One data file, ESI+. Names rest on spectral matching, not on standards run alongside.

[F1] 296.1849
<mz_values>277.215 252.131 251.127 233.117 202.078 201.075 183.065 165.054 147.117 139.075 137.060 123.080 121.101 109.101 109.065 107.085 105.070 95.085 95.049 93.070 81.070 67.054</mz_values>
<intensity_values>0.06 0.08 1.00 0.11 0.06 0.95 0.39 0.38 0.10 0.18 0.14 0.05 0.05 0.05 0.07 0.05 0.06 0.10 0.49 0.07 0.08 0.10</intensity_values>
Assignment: Ion formula C16H26NO4+; adduct and structure open. Confidence 1.00. Eluted at 251 s.
Assigned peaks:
251.127: C14H19O4+ (C2H7N lost)
233.117: C14H17O3+ (C2H9NO lost)
183.065: C9H11O4+
165.054: C9H9O3+
147.117: C11H15+
139.075: C8H11O2+
137.060: C8H9O2+
123.080: C8H11O+
121.101: C9H13+
109.101: C8H13+
109.065: C7H9O+
107.085: C8H11+
105.070: C8H9+
95.085: C7H11+
95.049: C6H7O+
93.070: C7H9+
81.070: C6H9+
67.054: C5H7+

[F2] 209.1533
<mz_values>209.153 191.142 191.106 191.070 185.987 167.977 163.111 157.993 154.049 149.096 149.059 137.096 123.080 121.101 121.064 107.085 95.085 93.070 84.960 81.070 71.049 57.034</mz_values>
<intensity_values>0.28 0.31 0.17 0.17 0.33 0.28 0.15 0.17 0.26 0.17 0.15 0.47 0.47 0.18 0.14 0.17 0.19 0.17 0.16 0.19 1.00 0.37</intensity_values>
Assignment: Ion formula C13H21O2+; adduct and structure open. Confidence 1.00. Eluted at 251 s.
Assigned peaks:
209.153: precursor
191.142: C13H19O+ (H2O lost)
163.111: C11H15O+ (C2H6O lost)
149.096: C10H13O+ (C3H8O lost)
137.096: C9H13O+ (C4H8O lost)
123.080: C8H11O+ (C5H10O lost)
121.101: C9H13+ (C4H8O2 lost)
121.064: C8H9O+ (C5H12O lost)
107.085: C8H11+
95.085: C7H11+
93.070: C7H9+
81.070: C6H9+
71.049: C4H7O+
57.034: C3H5O+
Chance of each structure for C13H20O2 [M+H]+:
CC(=O)C=CC12OC1(C)CCCC2(C)C: 33%
4-butanoyl-3,5,5-trimethylcyclohex-2-en-1-one, CCCC(=O)C1C(C)=CC(=O)CC1(C)C: 6%
CC1=CC(=O)CC(C)(C)C1C=CC(C)O: 6%
other: 55%

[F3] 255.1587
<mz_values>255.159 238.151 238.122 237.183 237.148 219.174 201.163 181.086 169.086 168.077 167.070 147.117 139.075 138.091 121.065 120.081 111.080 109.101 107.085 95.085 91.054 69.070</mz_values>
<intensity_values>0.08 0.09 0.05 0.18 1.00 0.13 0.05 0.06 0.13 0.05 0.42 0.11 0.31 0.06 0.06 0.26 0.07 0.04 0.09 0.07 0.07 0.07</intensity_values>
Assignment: Formula C14H22O4 ([M+H]+), rings plus double bonds: 4. No structure assigned. Eluted at 251 s.
Assigned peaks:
255.159: precursor
237.148: C14H21O3+ (H2O lost)
181.086: C10H13O3+ (C4H10O lost)
169.086: C9H13O3+ (C5H10O lost)
167.070: C9H11O3+ (C5H12O lost)
147.117: C11H15+
139.075: C8H11O2+
121.065: C8H9O+
111.080: C7H11O+
107.085: C8H11+
95.085: C7H11+
91.054: C7H7+
69.070: C5H9+

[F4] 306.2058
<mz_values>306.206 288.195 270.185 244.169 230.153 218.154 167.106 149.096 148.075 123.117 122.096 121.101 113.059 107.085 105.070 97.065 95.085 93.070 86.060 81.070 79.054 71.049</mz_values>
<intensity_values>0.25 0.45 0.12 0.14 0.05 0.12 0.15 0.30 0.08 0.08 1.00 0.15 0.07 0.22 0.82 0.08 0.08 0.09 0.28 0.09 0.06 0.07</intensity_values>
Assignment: Ion C18H28NO3+, likely [M+H]+ of C18H27NO3; structure open. Confidence 0.85. Eluted at 252 s.
Assigned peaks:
306.206: precursor
288.195: C18H26NO2+ (H2O lost)
270.185: C18H24NO+ (2 H2O lost)
244.169: C16H22NO+ (C2H6O2 lost)
230.153: C15H20NO+ (C3H8O2 lost)
218.154: C14H20NO+ (C4H8O2 lost)
167.106: C10H15O2+
149.096: C10H13O+
148.075: C9H10NO+
123.117: C9H15+
122.096: C8H12N+
121.101: C9H13+
113.059: C6H9O2+
107.085: C8H11+
105.070: C8H9+
97.065: C6H9O+
95.085: C7H11+
93.070: C7H9+
86.060: C4H8NO+
81.070: C6H9+
79.054: C6H7+
71.049: C4H7O+

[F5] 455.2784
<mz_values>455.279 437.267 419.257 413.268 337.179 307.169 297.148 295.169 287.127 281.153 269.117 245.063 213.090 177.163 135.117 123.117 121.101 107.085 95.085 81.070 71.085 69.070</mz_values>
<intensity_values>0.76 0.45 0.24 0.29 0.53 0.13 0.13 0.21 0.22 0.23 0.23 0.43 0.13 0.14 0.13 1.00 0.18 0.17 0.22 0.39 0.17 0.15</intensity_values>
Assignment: Ion formula C28H39O5+; adduct and structure open. Confidence 1.00. Eluted at 253 s.
Assigned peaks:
455.279: precursor
437.267: C28H37O4+ (H2O lost)
419.257: C28H35O3+ (2 H2O lost)
413.268: C26H37O4+ (C2H2O lost)
337.179: C22H25O3+
307.169: C21H23O2+
297.148: C19H21O3+
295.169: C20H23O2+
287.127: C17H19O4+
281.153: C19H21O2+
269.117: C17H17O3+
213.090: C14H13O2+
177.163: C13H21+
135.117: C10H15+
123.117: C9H15+
121.101: C9H13+
107.085: C8H11+
95.085: C7H11+
81.070: C6H9+
71.085: C5H11+
69.070: C5H9+

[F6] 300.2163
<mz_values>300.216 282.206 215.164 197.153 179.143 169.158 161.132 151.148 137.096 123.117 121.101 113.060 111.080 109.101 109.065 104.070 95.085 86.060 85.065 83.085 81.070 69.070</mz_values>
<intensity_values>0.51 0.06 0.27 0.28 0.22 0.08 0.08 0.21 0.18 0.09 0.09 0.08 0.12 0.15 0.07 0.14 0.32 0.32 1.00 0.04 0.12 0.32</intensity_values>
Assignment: Ion formula C16H30NO4+; adduct and structure open. Confidence 0.99. Eluted at 255 s.
Assigned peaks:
300.216: precursor
282.206: C16H28NO3+ (H2O lost)
215.164: C12H23O3+ (C4H7NO lost)
197.153: C12H21O2+
179.143: C12H19O+
169.158: C11H21O+
161.132: C12H17+
151.148: C11H19+
137.096: C9H13O+
123.117: C9H15+
121.101: C9H13+
113.060: C6H9O2+
111.080: C7H11O+
109.101: C8H13+
109.065: C7H9O+
104.070: C4H10NO2+
95.085: C7H11+
86.060: C4H8NO+
85.065: C5H9O+
81.070: C6H9+
69.070: C5H9+

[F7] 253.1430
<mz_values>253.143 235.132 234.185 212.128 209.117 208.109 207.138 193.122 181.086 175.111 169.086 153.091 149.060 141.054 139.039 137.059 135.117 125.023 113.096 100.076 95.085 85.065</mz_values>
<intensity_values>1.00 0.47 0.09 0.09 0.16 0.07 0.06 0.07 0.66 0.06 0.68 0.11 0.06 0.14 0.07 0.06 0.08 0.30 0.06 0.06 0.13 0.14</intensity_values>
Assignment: Ion C14H21O4+, likely [M+H]+ of C14H20O4; structure open. Confidence 0.92. Eluted at 256 s.
Assigned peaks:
253.143: precursor
235.132: C14H19O3+ (H2O lost)
209.117: C12H17O3+ (C2H4O lost)
208.109: C12H16O3+•
207.138: C13H19O2+ (CH2O2 lost)
193.122: C12H17O2+ (C2H4O2 lost)
181.086: C10H13O3+ (C4H8O lost)
175.111: C12H15O+ (C2H6O3 lost)
169.086: C9H13O3+ (C5H8O lost)
153.091: C9H13O2+
149.060: C9H9O2+
141.054: C7H9O3+
139.039: C7H7O3+
137.059: C8H9O2+
135.117: C10H15+
125.023: C6H5O3+
113.096: C7H13O+
95.085: C7H11+
85.065: C5H9O+
Chance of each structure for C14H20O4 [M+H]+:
CCC(C=C(C)c1cc(OC)c(C)c(=O)o1)CO: 21%
CC=C(C)C(O)C(C)c1cc(OC)c(C)c(=O)o1: 8%
CCC(C)(O)C=C(C)c1cc(OC)c(C)c(=O)o1 (in silico): 3%
other: 68%

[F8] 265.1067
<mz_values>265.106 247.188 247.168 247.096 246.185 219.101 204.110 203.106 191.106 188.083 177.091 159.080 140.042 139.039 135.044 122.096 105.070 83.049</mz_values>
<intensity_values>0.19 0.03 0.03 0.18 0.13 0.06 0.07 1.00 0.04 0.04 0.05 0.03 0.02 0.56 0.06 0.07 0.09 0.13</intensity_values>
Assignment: Ion formula C14H17O5+; adduct and structure open. Confidence 1.00. Eluted at 256 s.
Assigned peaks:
265.106: precursor
247.096: C14H15O4+ (H2O lost)
219.101: C13H15O3+ (CH2O2 lost)
203.106: C13H15O2+ (CH2O3 lost)
177.091: C11H13O2+ (C3H4O3 lost)
139.039: C7H7O3+
135.044: C8H7O2+
105.070: C8H9+
83.049: C5H7O+

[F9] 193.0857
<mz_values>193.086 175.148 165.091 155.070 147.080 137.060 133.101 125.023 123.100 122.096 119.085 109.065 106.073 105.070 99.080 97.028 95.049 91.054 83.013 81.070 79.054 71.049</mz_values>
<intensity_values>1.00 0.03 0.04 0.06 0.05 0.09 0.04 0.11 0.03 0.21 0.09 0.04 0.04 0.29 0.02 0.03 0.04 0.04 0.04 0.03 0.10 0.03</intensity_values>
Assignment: Ion formula C11H13O3+; adduct and structure open. Confidence 1.00. Eluted at 256 s.
Assigned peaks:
193.086: precursor
165.091: C10H13O2+ (CO lost)
155.070: C8H11O3+ (C3H2 lost)
147.080: C10H11O+ (CH2O2 lost)
137.060: C8H9O2+ (C3H4O lost)
125.023: C6H5O3+ (C5H8 lost)
119.085: C9H11+ (C2H2O3 lost)
109.065: C7H9O+ (C4H4O2 lost)
105.070: C8H9+ (C3H4O3 lost)
97.028: C5H5O2+ (C6H8O lost)
95.049: C6H7O+ (C5H6O2 lost)
91.054: C7H7+
83.013: C4H3O2+
81.070: C6H9+
79.054: C6H7+
71.049: C4H7O+
Chance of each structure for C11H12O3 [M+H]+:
Trichopyrone, CC=CC=Cc1cc(O)c(C)c(=O)o1: 43%
6-ethyl-4-hydroxy-5-methyl-3-prop-2-ynylpyran-2-one, C#CCc1c(O)c(C)c(CC)oc1=O: 4%
CC=CC=Cc1oc(=O)cc(O)c1C (in silico): 3%
other: 50%

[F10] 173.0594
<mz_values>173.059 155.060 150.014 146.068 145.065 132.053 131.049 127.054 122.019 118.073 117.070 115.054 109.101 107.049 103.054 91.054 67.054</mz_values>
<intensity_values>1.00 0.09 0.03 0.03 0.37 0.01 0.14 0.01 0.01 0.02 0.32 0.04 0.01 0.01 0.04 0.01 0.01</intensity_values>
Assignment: Ion formula C11H9O2+; adduct and structure open. Confidence 1.00. Eluted at 257 s.
Assigned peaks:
173.059: precursor
145.065: C10H9O+ (CO lost)
131.049: C9H7O+ (C2H2O lost)
117.070: C9H9+ (C2O2 lost)
115.054: C9H7+ (C2H2O2 lost)
103.054: C8H7+ (C3H2O2 lost)

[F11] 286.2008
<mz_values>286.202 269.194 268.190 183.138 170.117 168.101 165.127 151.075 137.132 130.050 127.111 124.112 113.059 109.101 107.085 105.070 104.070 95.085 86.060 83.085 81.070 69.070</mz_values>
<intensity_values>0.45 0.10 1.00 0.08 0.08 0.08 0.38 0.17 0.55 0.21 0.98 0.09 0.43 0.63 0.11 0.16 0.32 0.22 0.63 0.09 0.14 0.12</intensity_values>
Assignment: Ion formula C15H28NO4+; adduct and structure open. Confidence 0.99. Eluted at 257 s.
Assigned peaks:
286.202: precursor
268.190: C15H26NO3+ (H2O lost)
183.138: C11H19O2+
170.117: C9H16NO2+
168.101: C9H14NO2+
165.127: C11H17O+
151.075: C9H11O2+
137.132: C10H17+
130.050: C5H8NO3+
127.111: C8H15O+
124.112: C8H14N+
113.059: C6H9O2+
109.101: C8H13+
107.085: C8H11+
105.070: C8H9+
104.070: C4H10NO2+
95.085: C7H11+
86.060: C4H8NO+
83.085: C6H11+
81.070: C6H9+
69.070: C5H9+

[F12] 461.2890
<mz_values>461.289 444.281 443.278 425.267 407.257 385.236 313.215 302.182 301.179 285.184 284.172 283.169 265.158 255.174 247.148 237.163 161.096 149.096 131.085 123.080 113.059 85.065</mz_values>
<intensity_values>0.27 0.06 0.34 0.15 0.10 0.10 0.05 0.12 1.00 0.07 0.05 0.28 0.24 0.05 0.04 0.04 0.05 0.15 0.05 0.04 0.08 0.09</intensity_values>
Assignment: Ion C27H41O6+, likely [M+H]+ of C27H40O6; structure open. Confidence 0.74. Eluted at 259 s.
Assigned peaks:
461.289: precursor
443.278: C27H39O5+ (H2O lost)
425.267: C27H37O4+ (2 H2O lost)
407.257: C27H35O3+ (3 H2O lost)
385.236: C24H33O4+ (C3H8O2 lost)
313.215: C21H29O2+
301.179: C19H25O3+
285.184: C19H25O2+
283.169: C19H23O2+
255.174: C18H23O+
247.148: C19H19+
237.163: C18H21+
161.096: C11H13O+
149.096: C10H13O+
131.085: C10H11+
123.080: C8H11O+
113.059: C6H9O2+
85.065: C5H9O+

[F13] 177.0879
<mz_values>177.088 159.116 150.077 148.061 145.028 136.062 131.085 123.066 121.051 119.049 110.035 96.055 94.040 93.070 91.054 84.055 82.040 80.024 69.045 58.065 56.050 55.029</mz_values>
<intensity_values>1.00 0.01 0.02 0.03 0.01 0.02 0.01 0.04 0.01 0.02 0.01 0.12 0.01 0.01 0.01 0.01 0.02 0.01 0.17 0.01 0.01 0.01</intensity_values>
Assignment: Ion formula C7H9N6+; adduct and structure open. Confidence 0.99. Eluted at 261 s.
Assigned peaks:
177.088: precursor
150.077: C6H8N5+ (HCN lost)
148.061: C6H6N5+ (CH3N lost)
136.062: C5H6N5+ (C2H3N lost)
123.066: C5H7N4+ (C2H2N2 lost)
121.051: C5H5N4+ (C2H4N2 lost)
96.055: C4H6N3+ (C3H3N3 lost)
94.040: C4H4N3+ (C3H5N3 lost)
84.055: C3H6N3+ (C4H3N3 lost)
82.040: C3H4N3+ (C4H5N3 lost)
80.024: C3H2N3+ (C4H7N3 lost)
69.045: C3H5N2+
56.050: C3H6N+
55.029: C2H3N2+

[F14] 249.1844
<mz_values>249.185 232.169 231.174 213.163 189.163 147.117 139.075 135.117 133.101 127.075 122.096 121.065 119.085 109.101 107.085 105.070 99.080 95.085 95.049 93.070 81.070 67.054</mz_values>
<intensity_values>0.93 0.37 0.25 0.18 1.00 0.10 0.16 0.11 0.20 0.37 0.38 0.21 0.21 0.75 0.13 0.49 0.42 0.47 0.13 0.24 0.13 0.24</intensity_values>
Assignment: Ion formula C16H25O2+; adduct and structure open. Confidence 1.00. Eluted at 261 s.
Assigned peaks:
249.185: precursor
231.174: C16H23O+ (H2O lost)
213.163: C16H21+ (2 H2O lost)
189.163: C14H21+ (C2H4O2 lost)
147.117: C11H15+
139.075: C8H11O2+
135.117: C10H15+
133.101: C10H13+
127.075: C7H11O2+
121.065: C8H9O+
119.085: C9H11+
109.101: C8H13+
107.085: C8H11+
105.070: C8H9+
99.080: C6H11O+
95.085: C7H11+
95.049: C6H7O+
93.070: C7H9+
81.070: C6H9+
67.054: C5H7+

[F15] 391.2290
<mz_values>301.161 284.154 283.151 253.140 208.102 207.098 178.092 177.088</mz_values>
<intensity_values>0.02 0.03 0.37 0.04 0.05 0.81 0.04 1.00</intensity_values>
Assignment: Hexa(methoxymethyl)melamine, C15H30N6O6, [M+H]+, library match (level 2). SMILES COCN(COC)c1nc(N(COC)COC)nc(N(COC)COC)n1. Eluted at 261 s.
Assigned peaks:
301.161: C11H21N6O4+ (C4H10O2 lost)
207.098: C8H11N6O+
177.088: C7H9N6+

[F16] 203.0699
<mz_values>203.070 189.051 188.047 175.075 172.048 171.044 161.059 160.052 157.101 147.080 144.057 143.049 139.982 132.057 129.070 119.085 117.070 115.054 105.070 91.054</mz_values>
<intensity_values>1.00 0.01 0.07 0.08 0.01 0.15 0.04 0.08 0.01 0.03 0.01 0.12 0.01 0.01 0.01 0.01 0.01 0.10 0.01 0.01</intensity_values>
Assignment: Ion formula C12H11O3+; adduct and structure open. Confidence 1.00. Eluted at 262 s.
Assigned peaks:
203.070: precursor
188.047: C11H8O3+•
175.075: C11H11O2+ (CO lost)
171.044: C11H7O2+ (CH4O lost)
161.059: C10H9O2+ (C2H2O lost)
160.052: C10H8O2+•
147.080: C10H11O+ (C2O2 lost)
143.049: C10H7O+ (C2H4O2 lost)
119.085: C9H11+ (C3O3 lost)
117.070: C9H9+ (C3H2O3 lost)
115.054: C9H7+ (C3H4O3 lost)
105.070: C8H9+ (C4H2O3 lost)
91.054: C7H7+

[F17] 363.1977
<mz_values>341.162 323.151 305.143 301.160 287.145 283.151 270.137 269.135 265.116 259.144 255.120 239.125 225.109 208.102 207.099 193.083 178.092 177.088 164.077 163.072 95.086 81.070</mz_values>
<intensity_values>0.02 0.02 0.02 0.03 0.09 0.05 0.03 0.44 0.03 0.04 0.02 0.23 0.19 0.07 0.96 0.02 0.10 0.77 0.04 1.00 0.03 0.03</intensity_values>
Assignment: Ion C13H27N6O6+, likely [M+H]+ of C13H26N6O6; structure open. Likely class: Organonitrogen compounds. Confidence 0.93. Eluted at 262 s.
Assigned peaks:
287.145: C10H19N6O4+ (C3H8O2 lost)
283.151: C11H19N6O3+ (C2H8O3 lost)
269.135: C10H17N6O3+ (C3H10O3 lost)
177.088: C7H9N6+
163.072: C6H7N6+
Chance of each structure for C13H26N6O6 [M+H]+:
COCN(CO)c1nc(N(CO)COC)nc(N(COC)COC)n1: 46%
COCN(COC)c1nc(N(CO)CO)nc(N(COC)COC)n1: 23%
other: 31%

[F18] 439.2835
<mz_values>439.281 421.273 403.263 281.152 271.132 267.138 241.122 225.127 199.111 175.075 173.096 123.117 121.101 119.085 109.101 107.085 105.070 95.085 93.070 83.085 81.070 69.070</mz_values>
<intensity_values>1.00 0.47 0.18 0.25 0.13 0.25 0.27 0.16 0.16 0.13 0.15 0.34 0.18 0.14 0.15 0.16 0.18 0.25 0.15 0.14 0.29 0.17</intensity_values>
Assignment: The ion is best explained as C28H39O4+. Eluted at 263 s.
Assigned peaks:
439.281: precursor
421.273: C28H37O3+ (H2O lost)
403.263: C28H35O2+ (2 H2O lost)
281.152: C19H21O2+
271.132: C17H19O3+
267.138: C18H19O2+
241.122: C16H17O2+
225.127: C16H17O+
199.111: C14H15O+
175.075: C11H11O2+
173.096: C12H13O+
123.117: C9H15+
121.101: C9H13+
119.085: C9H11+
109.101: C8H13+
107.085: C8H11+
105.070: C8H9+
95.085: C7H11+
93.070: C7H9+
83.085: C6H11+
81.070: C6H9+
69.070: C5H9+

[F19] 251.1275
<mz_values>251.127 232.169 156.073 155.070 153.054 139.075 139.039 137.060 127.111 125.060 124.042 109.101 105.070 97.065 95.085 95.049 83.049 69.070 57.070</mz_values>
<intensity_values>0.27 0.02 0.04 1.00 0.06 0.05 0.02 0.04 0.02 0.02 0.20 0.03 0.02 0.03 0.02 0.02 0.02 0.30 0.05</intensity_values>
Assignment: Ion formula C14H19O4+; adduct and structure open. Confidence 1.00. Eluted at 265 s.
Assigned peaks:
251.127: precursor
155.070: C8H11O3+ (C6H8O lost)
153.054: C8H9O3+ (C6H10O lost)
139.075: C8H11O2+
69.070: C5H9+
57.070: C4H9+

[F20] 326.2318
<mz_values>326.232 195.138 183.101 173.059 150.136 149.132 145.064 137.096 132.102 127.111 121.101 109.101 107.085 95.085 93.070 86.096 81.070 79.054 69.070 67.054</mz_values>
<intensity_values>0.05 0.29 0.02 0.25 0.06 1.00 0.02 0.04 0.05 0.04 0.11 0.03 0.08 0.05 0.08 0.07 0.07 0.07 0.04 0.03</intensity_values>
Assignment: Ion formula C18H32NO4+; adduct and structure open. Confidence 1.00. Eluted at 266 s.
Assigned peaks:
326.232: precursor
195.138: C12H19O2+
173.059: C11H9O2+
149.132: C11H17+
137.096: C9H13O+
132.102: C6H14NO2+
127.111: C8H15O+
121.101: C9H13+
107.085: C8H11+
95.085: C7H11+
93.070: C7H9+
86.096: C5H12N+
81.070: C6H9+
79.054: C6H7+

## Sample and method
Sample origin: Alternaria
Mass spectrometer: Q Exactive
Run details: time: 3 weeks; method: C18 reverse phase, positive ESI, Q Exactive; material: fungal culture extract; extract: ethyl acetate
Title: Chemical and Genetic Fungal Diversity
MassIVE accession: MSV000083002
